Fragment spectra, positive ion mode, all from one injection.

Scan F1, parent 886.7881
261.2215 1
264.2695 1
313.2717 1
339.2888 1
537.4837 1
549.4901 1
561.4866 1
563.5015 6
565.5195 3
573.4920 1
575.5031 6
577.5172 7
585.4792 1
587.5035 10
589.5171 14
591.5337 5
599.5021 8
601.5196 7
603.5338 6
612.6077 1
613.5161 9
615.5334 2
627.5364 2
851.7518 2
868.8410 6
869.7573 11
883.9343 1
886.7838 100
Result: Level 3: TG 53:4 | C56H100O6 | [M+NH4]+. Only the total of carbons and double bonds is known. Observed at 621 s.
Peak formulas, by exact mass: 261.2215 C18H29O+ | 264.2695 C18H34N+ | 313.2717 C19H37O3+ | 339.2888 C21H39O3+ | 537.4837 C34H65O4+ | 549.4901 C35H65O4+ | 561.4866 C36H65O4+ | 563.5015 C36H67O4+ | 565.5195 C36H69O4+ | 575.5031 C37H67O4+ | 577.5172 C37H69O4+ | 585.4792 C37H63NO4+• | 587.5035 C38H67O4+ | 589.5171 C38H69O4+ | 591.5337 C38H71O4+ | 599.5021 C39H67O4+ | 601.5196 C39H69O4+ | 603.5338 C39H71O4+ | 612.6077 C42H78NO+ | 613.5161 C40H69O4+ | 615.5334 C40H71O4+ | 627.5364 C41H71O4+ | 851.7518 C56H99O5+ loss of H2O + NH3 | 869.7573 C56H101O6+ loss of NH3 | 886.7838 C56H104NO6+ precursor

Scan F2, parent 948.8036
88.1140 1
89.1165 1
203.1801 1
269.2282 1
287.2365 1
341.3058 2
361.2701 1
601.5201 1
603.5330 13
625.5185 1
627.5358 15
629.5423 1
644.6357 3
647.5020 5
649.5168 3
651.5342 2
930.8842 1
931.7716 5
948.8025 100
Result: Lipid: TG 58:8 (C61H102O6, [M+NH4]+). Only the total of carbons and double bonds is known. Observed at 622 s.
Peak formulas, by exact mass: 203.1801 C15H23+ | 269.2282 C20H29+ | 287.2365 C20H31O+ | 341.3058 C21H41O3+ | 603.5330 C39H71O4+ | 625.5185 C41H69O4+ | 627.5358 C41H71O4+ | 644.6357 C43H82NO2+ | 647.5020 C43H67O4+ | 649.5168 C43H69O4+ | 651.5342 C43H71O4+ | 931.7716 C61H103O6+ loss of NH3 | 948.8025 C61H106NO6+ precursor

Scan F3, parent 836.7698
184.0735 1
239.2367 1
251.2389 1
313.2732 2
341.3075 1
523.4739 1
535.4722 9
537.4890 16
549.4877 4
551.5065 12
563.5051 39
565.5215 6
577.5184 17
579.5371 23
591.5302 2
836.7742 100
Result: Level 3: TG 49:1 | C52H98O6 | [M+NH4]+. Only the total of carbons and double bonds is known. Observed at 629 s.
Peak formulas, by exact mass: 313.2732 C19H37O3+ | 535.4722 C34H63O4+ | 537.4890 C34H65O4+ | 549.4877 C35H65O4+ | 551.5065 C35H67O4+ | 563.5051 C36H67O4+ | 565.5215 C36H69O4+ | 577.5184 C37H69O4+ | 579.5371 C37H71O4+ | 591.5302 C38H71O4+ | 836.7742 C52H102NO6+ precursor

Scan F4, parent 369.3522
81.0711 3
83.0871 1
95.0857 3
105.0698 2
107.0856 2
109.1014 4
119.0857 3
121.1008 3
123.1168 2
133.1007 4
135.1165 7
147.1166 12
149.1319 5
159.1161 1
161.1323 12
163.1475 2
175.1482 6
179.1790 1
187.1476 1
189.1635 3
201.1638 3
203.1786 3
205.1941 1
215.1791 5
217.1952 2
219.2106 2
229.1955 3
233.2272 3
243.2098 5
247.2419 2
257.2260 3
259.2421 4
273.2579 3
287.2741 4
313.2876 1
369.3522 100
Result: The ion is C27H45+. Class: Steroids and steroid derivatives. Observed at 623 s.
Peak formulas, by exact mass: 95.0857 C7H11+ | 105.0698 C8H9+ | 107.0856 C8H11+ | 109.1014 C8H13+ | 119.0857 C9H11+ | 121.1008 C9H13+ | 123.1168 C9H15+ | 133.1007 C10H13+ | 135.1165 C10H15+ | 147.1166 C11H15+ | 149.1319 C11H17+ | 159.1161 C12H15+ | 161.1323 C12H17+ | 163.1475 C12H19+ | 175.1482 C13H19+ loss of C14H26 | 179.1790 C13H23+ loss of C14H22 | 187.1476 C14H19+ loss of C13H26 | 189.1635 C14H21+ loss of C13H24 | 201.1638 C15H21+ loss of C12H24 | 203.1786 C15H23+ loss of C12H22 | 205.1941 C15H25+ loss of C12H20 | 215.1791 C16H23+ loss of C11H22 | 217.1952 C16H25+ loss of C11H20 | 219.2106 C16H27+ loss of C11H18 | 229.1955 C17H25+ loss of C10H20 | 233.2272 C17H29+ loss of C10H16 | 243.2098 C18H27+ loss of C9H18 | 247.2419 C18H31+ loss of C9H14 | 257.2260 C19H29+ loss of C8H16 | 259.2421 C19H31+ loss of C8H14 | 273.2579 C20H33+ loss of C7H12 | 287.2741 C21H35+ loss of C6H10 | 313.2876 C23H37+ loss of C4H8 | 369.3522 C27H45+ precursor

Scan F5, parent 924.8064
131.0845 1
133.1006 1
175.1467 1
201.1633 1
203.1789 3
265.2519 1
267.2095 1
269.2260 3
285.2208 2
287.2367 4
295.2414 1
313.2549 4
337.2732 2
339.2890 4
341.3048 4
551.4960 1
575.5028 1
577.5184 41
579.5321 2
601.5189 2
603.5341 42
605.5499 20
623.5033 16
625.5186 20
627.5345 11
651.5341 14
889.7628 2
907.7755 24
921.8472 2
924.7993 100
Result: triacylglycerol; TG 56:6; C59H102O6; [M+NH4]+. Observed at 625 s.
Peak formulas, by exact mass: 203.1789 C15H23+ | 269.2260 C20H29+ | 287.2367 C20H31O+ | 337.2732 C21H37O3+ | 339.2890 C21H39O3+ | 341.3048 C21H41O3+ | 577.5184 C37H69O4+ | 579.5321 C37H71O4+ | 601.5189 C39H69O4+ | 603.5341 C39H71O4+ | 605.5499 C39H73O4+ | 623.5033 C41H67O4+ | 625.5186 C41H69O4+ | 627.5345 C41H71O4+ | 651.5341 C43H71O4+ | 889.7628 C59H101O5+ loss of H2O + NH3 | 907.7755 C59H103O6+ loss of NH3 | 924.7993 C59H106NO6+ precursor

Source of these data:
Species: Rattus norvegicus
Treatment: 8 weeks exercise training
Time: 106 week of age
Sex: Female
Material: plasma
Strain: high responder to training (HRT)
Method: RP LC-QTOF
Project: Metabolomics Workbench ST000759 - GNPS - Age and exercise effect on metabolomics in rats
